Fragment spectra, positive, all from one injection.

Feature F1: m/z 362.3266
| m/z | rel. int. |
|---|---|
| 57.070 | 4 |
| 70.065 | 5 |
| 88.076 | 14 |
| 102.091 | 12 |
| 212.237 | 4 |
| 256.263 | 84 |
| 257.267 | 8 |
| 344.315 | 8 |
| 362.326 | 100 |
C20H44NO4+; most likely C20H43NO4 as [M+H]+. No structure assigned. Eluted at 312 s.
Possible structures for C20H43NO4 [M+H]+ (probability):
  CCCCCCCCCCCCN(CCO)CCOCCOCCO (in silico) (0.15)
  CCCCCCCCCCCCN(CCOCCO)CCOCCO (0.06)
  other (0.79)

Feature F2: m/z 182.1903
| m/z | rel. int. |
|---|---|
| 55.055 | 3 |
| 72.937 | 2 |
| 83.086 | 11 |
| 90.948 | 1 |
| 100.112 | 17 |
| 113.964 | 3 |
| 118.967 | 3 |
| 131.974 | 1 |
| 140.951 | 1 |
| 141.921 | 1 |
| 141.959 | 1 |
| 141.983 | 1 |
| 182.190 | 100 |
Fragments: 100.112 C6H14N+, 83.086 C6H11+, 55.055 C4H7+. Composition C12H24N+; not identified further. Likely class: Organonitrogen compounds. Eluted at 300 s.

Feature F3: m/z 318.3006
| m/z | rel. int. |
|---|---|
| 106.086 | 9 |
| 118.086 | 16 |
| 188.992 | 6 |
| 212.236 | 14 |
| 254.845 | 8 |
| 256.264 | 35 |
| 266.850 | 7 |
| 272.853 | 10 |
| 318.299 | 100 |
Fragment formulas: 256.264 C16H34NO+, 212.236 C14H30N+, 118.086 C5H12NO2+. C18H40NO3+; most likely C18H39NO3 as [M+H]+. No structure assigned. Likely class: Organonitrogen compounds. Eluted at 292 s.

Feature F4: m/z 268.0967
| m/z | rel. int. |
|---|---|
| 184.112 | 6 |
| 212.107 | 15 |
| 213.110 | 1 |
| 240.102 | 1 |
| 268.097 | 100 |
Composition C16H14NO3+; not identified further. Likely class: Coumarins and derivatives. Eluted at 295 s.
Possible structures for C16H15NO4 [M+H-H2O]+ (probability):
  Coumarin 343, O=C(O)c1cc2cc3c4c(c2oc1=O)CCCN4CCC3 (0.30)
  other (0.70)

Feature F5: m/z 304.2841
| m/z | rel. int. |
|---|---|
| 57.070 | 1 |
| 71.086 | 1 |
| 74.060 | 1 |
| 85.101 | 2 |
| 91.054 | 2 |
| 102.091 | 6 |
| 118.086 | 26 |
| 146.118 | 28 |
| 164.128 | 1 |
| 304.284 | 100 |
Composition C17H38NO3+; not identified further. Eluted at 287 s.

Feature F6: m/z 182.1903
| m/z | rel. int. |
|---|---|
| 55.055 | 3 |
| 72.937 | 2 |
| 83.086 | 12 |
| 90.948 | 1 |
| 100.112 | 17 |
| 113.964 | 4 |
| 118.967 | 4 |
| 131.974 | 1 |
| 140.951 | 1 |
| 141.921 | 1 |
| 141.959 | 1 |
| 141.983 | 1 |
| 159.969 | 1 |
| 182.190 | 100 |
Composition C12H24N+; not identified further. Likely class: Organonitrogen compounds. Eluted at 311 s.

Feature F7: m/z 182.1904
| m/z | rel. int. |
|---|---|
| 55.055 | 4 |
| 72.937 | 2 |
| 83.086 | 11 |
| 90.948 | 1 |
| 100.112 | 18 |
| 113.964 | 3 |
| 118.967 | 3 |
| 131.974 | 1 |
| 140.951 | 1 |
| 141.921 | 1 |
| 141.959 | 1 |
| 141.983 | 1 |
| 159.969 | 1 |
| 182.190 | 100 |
Composition C12H24N+; not identified further. Likely class: Organonitrogen compounds. Eluted at 290 s.

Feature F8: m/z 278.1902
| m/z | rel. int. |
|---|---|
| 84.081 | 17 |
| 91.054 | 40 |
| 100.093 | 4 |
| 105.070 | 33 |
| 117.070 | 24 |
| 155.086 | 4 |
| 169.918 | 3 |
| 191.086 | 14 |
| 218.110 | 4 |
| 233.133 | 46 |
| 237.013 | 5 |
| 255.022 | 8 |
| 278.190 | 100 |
Main product ions: 233.133 C18H17+, 91.054 C7H7+. [M+H]+, C20H23N, CN(C)CCC=C1c2ccccc2CCc2ccccc21, Amitriptyline [level 2]. Compound class: Dibenzocycloheptenes. Eluted at 297 s.

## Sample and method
Acquired on: Q Exactive
Run type: standard
Material: standard mix
Method: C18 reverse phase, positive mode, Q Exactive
Dataset: CMI - SEED - Cecum Metabolomics
